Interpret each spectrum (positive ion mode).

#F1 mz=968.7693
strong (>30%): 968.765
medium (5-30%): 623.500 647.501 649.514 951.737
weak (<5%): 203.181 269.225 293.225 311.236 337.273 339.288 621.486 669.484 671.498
Lipid: TG 60:12 (C63H98O6, [M+NH4]+). It comes off at 9.9 min.
Peaks:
  968.765 C63H102NO6+ precursor
  951.737 C63H99O6+ (NH3 lost)
  671.498 C45H67O4+
  669.484 C45H65O4+
  647.501 C43H67O4+
  623.500 C41H67O4+
  621.486 C41H65O4+
  339.288 C21H39O3+
  337.273 C21H37O3+
  311.236 C22H31O+
  269.225 C20H29+

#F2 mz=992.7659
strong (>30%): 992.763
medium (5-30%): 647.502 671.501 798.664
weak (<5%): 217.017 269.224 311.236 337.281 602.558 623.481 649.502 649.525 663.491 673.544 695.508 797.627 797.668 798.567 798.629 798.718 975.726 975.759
Composition C65H102NO6+; not identified further. Class: Glycerolipids. Estimated probability 0.95. It comes off at 9.9 min.
Peaks:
  992.763 C65H102NO6+ precursor
  798.718 C55H92NO2+
  798.664 C50H88NO6+
  798.567 C51H76NO6+
  797.668 C51H89O6+
  695.508 C47H67O4+
  673.544 C42H73O6+
  671.501 C45H67O4+
  649.502 C46H65O2+
  647.502 C43H67O4+
  623.481 C44H63O2+
  311.236 C22H31O+

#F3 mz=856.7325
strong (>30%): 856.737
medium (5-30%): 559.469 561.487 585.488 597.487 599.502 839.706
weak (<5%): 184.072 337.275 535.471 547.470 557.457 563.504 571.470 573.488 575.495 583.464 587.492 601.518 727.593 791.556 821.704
Composition C54H98NO6+; not identified further. Class: Glycerolipids. Estimated probability 1.00. It comes off at 9.9 min.
Peaks:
  856.737 C54H98NO6+ precursor
  821.704 C54H93O5+ (H2O + NH3 lost)
  727.593 C46H79O6+
  601.518 C39H69O4+
  599.502 C39H67O4+
  597.487 C39H65O4+
  585.488 C38H65O4+
  573.488 C37H65O4+
  571.470 C37H63O4+
  563.504 C36H67O4+
  561.487 C36H65O4+
  559.469 C36H63O4+
  557.457 C36H61O4+
  547.470 C35H63O4+
  535.471 C34H63O4+
  337.275 C21H37O3+

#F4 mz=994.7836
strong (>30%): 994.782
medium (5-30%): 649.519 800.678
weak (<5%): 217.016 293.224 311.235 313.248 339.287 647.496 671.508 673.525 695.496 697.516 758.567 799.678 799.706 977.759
Composition C65H104NO6+; not identified further. Class: Glycerolipids. Estimated probability 0.99. It comes off at 10.1 min.
Peaks:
  994.782 C65H104NO6+ precursor
  977.759 C65H101O6+ (NH3 lost)
  758.567 C49H76NO5+
  673.525 C45H69O4+
  649.519 C43H69O4+
  339.287 C21H39O3+
  311.235 C22H31O+

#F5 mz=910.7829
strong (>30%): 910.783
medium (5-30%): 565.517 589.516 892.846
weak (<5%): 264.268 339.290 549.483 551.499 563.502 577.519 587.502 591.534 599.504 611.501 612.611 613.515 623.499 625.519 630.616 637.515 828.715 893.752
Composition C58H104NO6+; not identified further. Class: Glycerolipids. Estimated probability 0.99. It comes off at 10.4 min.
Peaks:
  910.783 C58H104NO6+ precursor
  828.715 C52H94NO6+ (C6H10 lost)
  637.515 C42H69O4+
  630.616 C42H80NO2+
  625.519 C41H69O4+
  623.499 C41H67O4+
  613.515 C40H69O4+
  612.611 C42H78NO+
  611.501 C40H67O4+
  599.504 C39H67O4+
  591.534 C38H71O4+
  589.516 C38H69O4+
  587.502 C38H67O4+
  577.519 C37H69O4+
  565.517 C36H69O4+
  563.502 C36H67O4+
  339.290 C21H39O3+
  264.268 C18H34N+

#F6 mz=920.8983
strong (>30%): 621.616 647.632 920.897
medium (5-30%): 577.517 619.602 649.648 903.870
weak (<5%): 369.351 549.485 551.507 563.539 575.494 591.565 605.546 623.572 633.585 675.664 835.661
Ion formula probably C59H118NO5+. It comes off at 11.8 min.
Peaks:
  920.897 C59H118NO5+ precursor
  903.870 C59H115O5+ (NH3 lost)
  675.664 C45H87O3+
  649.648 C43H85O3+
  647.632 C43H83O3+
  621.616 C41H81O3+
  619.602 C41H79O3+

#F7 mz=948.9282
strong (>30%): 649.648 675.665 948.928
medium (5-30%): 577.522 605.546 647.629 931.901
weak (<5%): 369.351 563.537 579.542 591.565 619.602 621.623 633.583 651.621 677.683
Ion formula probably C61H122NO5+. It comes off at 12.2 min.
Peaks:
  948.928 C61H122NO5+ precursor
  931.901 C61H119O5+ (NH3 lost)
  675.665 C45H87O3+
  649.648 C43H85O3+
  647.629 C43H83O3+

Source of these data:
Species: Homo sapiens
Study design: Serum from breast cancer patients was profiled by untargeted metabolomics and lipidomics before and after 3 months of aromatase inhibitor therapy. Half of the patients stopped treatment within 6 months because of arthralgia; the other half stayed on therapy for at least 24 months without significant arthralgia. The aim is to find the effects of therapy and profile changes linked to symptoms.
Clinical group: stopped therapy within 6 months due to arthralgia
Material: serum
Treatment: before aromatase inhibitor therapy
Method: positive mode
Time: baseline
Dataset: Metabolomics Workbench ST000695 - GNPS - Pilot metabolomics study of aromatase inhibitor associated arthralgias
